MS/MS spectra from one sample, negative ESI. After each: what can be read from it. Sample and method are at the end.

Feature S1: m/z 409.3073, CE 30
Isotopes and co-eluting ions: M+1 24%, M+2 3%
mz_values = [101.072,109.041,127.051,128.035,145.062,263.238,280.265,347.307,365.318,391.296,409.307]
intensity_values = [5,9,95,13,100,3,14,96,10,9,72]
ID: Composition C23H41N2O4-; not identified further. Eluted at 4.1 min.

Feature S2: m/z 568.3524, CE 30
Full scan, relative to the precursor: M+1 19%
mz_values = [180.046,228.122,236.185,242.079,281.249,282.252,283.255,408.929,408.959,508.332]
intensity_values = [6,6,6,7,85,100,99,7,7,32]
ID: Unknown. Eluted at 4.1 min.

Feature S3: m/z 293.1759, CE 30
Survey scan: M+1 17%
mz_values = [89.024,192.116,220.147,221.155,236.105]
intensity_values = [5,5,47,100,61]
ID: Level 4: C17H25O4-. Eluted at 4.1 min.

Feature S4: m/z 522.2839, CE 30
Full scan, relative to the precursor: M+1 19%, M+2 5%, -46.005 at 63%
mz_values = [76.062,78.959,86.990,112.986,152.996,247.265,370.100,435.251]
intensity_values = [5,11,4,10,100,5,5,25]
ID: Peaks explained: 435.251 C21H40O7P-, 152.996 C3H6O5P-. Composition C24H45NO9P-; not identified further. Eluted at 4.1 min.

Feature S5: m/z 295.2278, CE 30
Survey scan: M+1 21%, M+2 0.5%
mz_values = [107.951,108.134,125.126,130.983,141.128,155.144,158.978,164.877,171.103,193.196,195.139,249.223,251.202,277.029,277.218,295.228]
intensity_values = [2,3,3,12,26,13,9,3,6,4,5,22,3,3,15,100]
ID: Assigned ions: 277.218 C18H29O2-, 249.223 C17H29O-, 141.128 C9H17O-. Composition C18H31O3-; not identified further. Eluted at 4.1 min.

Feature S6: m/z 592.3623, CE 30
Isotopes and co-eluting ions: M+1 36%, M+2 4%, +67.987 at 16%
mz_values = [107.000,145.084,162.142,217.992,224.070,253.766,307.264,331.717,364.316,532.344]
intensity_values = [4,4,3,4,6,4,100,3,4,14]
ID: Fragment formulas: 307.264 C20H35O2-, 224.070 C7H15NO5P-. [M+HCOO]- of LPC 20:2, C28H54NO7P (rule-based lipid annotation). Eluted at 4.2 min.

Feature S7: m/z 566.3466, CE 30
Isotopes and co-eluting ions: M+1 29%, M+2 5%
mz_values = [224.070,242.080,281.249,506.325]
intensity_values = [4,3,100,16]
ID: Assigned ions: 506.325 C25H49NO7P-, 281.249 C18H33O2-. Ion C27H53NO9P-, likely [M+HCOO]- of C26H52NO7P; structure open. Eluted at 4.2 min.

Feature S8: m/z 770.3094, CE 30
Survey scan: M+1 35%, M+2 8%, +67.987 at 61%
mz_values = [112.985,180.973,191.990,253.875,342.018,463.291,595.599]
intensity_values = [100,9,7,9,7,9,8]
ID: No confident match or formula. Eluted at 4.2 min.

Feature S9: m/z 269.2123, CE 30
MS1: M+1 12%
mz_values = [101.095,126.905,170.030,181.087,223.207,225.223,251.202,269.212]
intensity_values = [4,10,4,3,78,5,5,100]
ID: Composition C16H29O3-; not identified further. Eluted at 4.2 min.

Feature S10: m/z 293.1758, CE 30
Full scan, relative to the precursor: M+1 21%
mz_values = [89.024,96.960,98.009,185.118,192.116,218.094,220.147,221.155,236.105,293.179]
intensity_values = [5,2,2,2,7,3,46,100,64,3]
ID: Fragments: 221.155 C14H21O2-, 89.024 C3H5O3-. Formula only (level 4): ion C17H25O4-; adduct uncertain. Eluted at 4.2 min.

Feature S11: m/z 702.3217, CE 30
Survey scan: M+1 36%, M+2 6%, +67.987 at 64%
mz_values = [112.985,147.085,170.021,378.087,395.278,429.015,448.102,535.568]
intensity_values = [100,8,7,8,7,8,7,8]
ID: C36H45FN9OS2- fits the precursor and fragments; [M-H]- of C36H46FN9OS2. Structure not assigned. Eluted at 4.2 min.

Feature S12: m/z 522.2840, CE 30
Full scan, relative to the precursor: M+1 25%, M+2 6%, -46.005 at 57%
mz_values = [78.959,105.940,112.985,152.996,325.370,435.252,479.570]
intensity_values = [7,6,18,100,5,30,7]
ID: Composition C24H45NO9P-; not identified further. Class: Glycerophospholipids. Eluted at 4.2 min.

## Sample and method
Organism or sample type: Helicoverpa armigera
MS platform: Thermo Fusion Tribrid Orbitrap
Material: whole larvae
Treatment: artificial diet (control)
Medium: artificial diet
Method: negative mode
Time: mid response (12-24 h)
Sample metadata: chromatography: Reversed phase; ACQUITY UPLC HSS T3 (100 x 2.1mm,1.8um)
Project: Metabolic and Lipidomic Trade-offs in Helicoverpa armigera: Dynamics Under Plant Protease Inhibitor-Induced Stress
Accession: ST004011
